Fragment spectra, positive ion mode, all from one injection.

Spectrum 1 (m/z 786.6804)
184.0730   356
284.2945   409 (C18H38NO+)
340.3589   243 (C22H46NO+)
588.6059   247
606.6172   5562 (C40H80NO2+)
624.6282   10000 (C40H82NO3+)
768.6655   317
786.6776   6538 (C46H92NO8+ (precursor))
Annotation?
[M+H]+ of HexCer 40:0;O2, C46H91NO8; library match, given at the level the spectrum supports. Retention 8.1 min.

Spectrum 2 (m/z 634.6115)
250.2547   138 (C17H32N+)
252.2701   468 (C17H34N+)
264.2671   1725 (C18H34N+)
282.2783   184 (C18H36NO+)
370.3597   105
604.5906   252
604.6168   230
616.6012   1562 (C41H78NO2+ loss of H2O)
617.4252   80
632.6305   54
634.6049   10000
What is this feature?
Cer 18:1;O2/23:1, C41H79NO3, [M+H]+; ceramide by its class-specific fragments. Double-bond positions are not determined. Retention 8.0 min.

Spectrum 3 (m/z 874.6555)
184.0733   874 (C5H15NO4P+)
689.6422   5239 (C45H85O4+)
816.6469   10000 (C46H91NO8P+ loss of C2H2O2)
Which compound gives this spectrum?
Likely formula C48H92NO10P ([M+H]+, ion C48H93NO10P+). Confidence 1.00. Retention 8.1 min.

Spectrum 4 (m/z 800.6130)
620.6208   563
659.5963   10000 (C43H79O4+)
782.6749   1595
800.6187   7158 (C45H87NO8P+ (precursor))
Which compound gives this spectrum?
Lipid: PE 40:2 (C45H86NO8P, [M+H]+). Sum composition; the individual chains are not resolved. Retention 8.1 min.

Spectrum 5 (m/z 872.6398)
184.0734   1373
687.6265   10000 (C45H83O4+)
796.6667   259
813.6738   516
814.6835   7716
872.6306   3470 (C48H91NO10P+ (precursor))
Identity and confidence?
Fragments are those of a phosphatidylserine. Mass fits PS 42:2, C48H90NO10P, as [M+H]+. Retention 8.0 min.

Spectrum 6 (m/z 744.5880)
184.0734   144 (C5H15NO4P+)
307.3014   62
308.3339   90
321.3166   160 (C22H41O+)
339.2893   3049 (C21H39O3+)
353.3060   467 (C22H41O3+)
367.3193   133 (C23H43O3+)
392.2932   242
406.3061   1899 (C21H45NO4P+)
462.3003   249 (C23H45NO6P+)
476.3149   74
603.5635   1777
726.5862   157
744.5897   10000 (C42H83NO7P+ (precursor))
What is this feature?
Likely formula C42H82NO7P ([M+H]+, ion C42H83NO7P+). Confidence 0.99. Retention 8.1 min.

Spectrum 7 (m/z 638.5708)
263.2365   206
337.2734   2598 (C21H37O3+)
339.2895   4077 (C21H39O3+)
341.3051   3049 (C21H41O3+)
603.5330   10000 (C39H71O4+ loss of H2O + NH3)
621.5430   741 (C39H73O5+ loss of NH3)
638.5700   3713 (C39H76NO5+ (precursor))
Best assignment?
[M+NH4]+ of DG 36:2, C39H72O5 (rule-based lipid annotation). Retention 8.1 min.

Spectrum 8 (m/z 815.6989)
86.0979   86
124.9999   217 (C2H6O4P+)
184.0729   3071 (C5H15NO4P+)
184.9614   126
185.0755   171
617.6042   110
632.6323   85
633.6366   68
634.6349   101
635.6302   272
651.6468   92
652.6480   125
653.6504   315
797.6753   585
813.0961   497
815.6968   10000 (C47H96N2O6P+ (precursor))
What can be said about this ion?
SM 42:1;O2, C47H95N2O6P, [M+H]+; sphingomyelin by its class-specific fragments. Retention 8.1 min.

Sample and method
Organism: Mus musculus
Strain: C57BL/6
Material: sciatic nerve
Time: 24 weeks of age
Treatment: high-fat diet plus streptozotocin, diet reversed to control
Data set: Metabolomics Workbench ST000676 - GNPS - Effect of high fat diet and streptozotocin treatment on neuropathy
Repository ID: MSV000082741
